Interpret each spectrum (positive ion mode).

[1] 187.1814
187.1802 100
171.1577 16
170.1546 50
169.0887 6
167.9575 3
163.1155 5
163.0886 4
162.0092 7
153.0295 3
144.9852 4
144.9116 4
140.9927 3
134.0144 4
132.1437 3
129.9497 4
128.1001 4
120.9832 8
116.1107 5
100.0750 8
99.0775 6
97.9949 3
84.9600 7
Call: Ion C10H23N2O+, likely [M+H]+ of C10H22N2O; structure open. Retention 109 s.
Possible structures for C10H22N2O [M+H]+ (probability): putrescine-C6:0, CCCCCC(=O)NCCCCN (in silico), p=0.08; N-(3-aminopropyl)heptanamide, CCCCCCC(=O)NCCCN (in silico), p=0.03; none of these, p=0.89
Peaks: 100.0750 = C5H10NO+ (C5H13N lost); 170.1546 = C10H20NO+ (NH3 lost); 187.1802 = precursor

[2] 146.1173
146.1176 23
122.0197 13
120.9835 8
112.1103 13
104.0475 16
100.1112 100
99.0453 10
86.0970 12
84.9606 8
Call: Ion formula C7H16NO2+; adduct and structure open. Likely class: Carboxylic acids and derivatives. Retention 45 s.
Peaks: 86.0970 = C5H12N+ (C2H4O2 lost); 100.1112 = C6H14N+ (CH2O2 lost); 146.1176 = precursor

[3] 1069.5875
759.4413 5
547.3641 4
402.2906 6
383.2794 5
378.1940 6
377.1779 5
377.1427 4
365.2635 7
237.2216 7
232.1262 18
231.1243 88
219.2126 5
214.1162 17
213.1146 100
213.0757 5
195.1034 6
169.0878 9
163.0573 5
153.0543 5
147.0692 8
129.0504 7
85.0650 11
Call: Ion C51H89O23+, likely [M+H]+ of C51H88O23; structure open. Likely class: Organooxygen compounds. Retention 379 s.
Peaks: 85.0650 = C5H9O+; 153.0543 = C8H9O3+; 169.0878 = C9H13O3+; 195.1034 = C11H15O3+; 213.0757 = C10H13O5+; 213.1146 = C11H17O4+; 219.2126 = C16H27+; 231.1243 = C11H19O5+; 237.2216 = C16H29O+; 383.2794 = C22H39O5+; 759.4413 = C35H67O17+

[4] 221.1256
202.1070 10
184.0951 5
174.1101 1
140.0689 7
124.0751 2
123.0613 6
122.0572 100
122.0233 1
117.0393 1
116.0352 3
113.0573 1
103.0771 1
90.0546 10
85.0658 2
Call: Ion formula C10H18N2NaO2+; adduct and structure open. Retention 32 s.
Peaks: 90.0546 = C3H8NO2+ (C7H10NNa lost); 122.0572 = C5H9NNaO+ (C5H9NO lost)

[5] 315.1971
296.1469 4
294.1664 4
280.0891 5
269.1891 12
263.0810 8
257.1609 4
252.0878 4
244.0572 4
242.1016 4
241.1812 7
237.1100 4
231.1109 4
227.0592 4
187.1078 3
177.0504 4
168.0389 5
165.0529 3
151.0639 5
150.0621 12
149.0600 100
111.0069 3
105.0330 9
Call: Ion formula C20H27O3+; adduct and structure open. Retention 178 s.
Possible structures for C20H26O3 [M+H]+ (probability): Estradiol acetate, CC(=O)Oc1ccc2c(c1)CCC1C2CCC2(C)C(O)CCC12, p=0.11; none of these, p=0.89
Peaks: 105.0330 = C7H5O+; 149.0600 = C9H9O2+ (C11H18O lost); 269.1891 = C19H25O+ (CH2O2 lost)

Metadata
Source: Homo sapiens
Instrument: impact
Material: feces
Time: day 24
Clinical group: healthy
Method: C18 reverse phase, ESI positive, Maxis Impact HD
Extract: ethanol-water (9:1)
Study: Malawi Legume Study
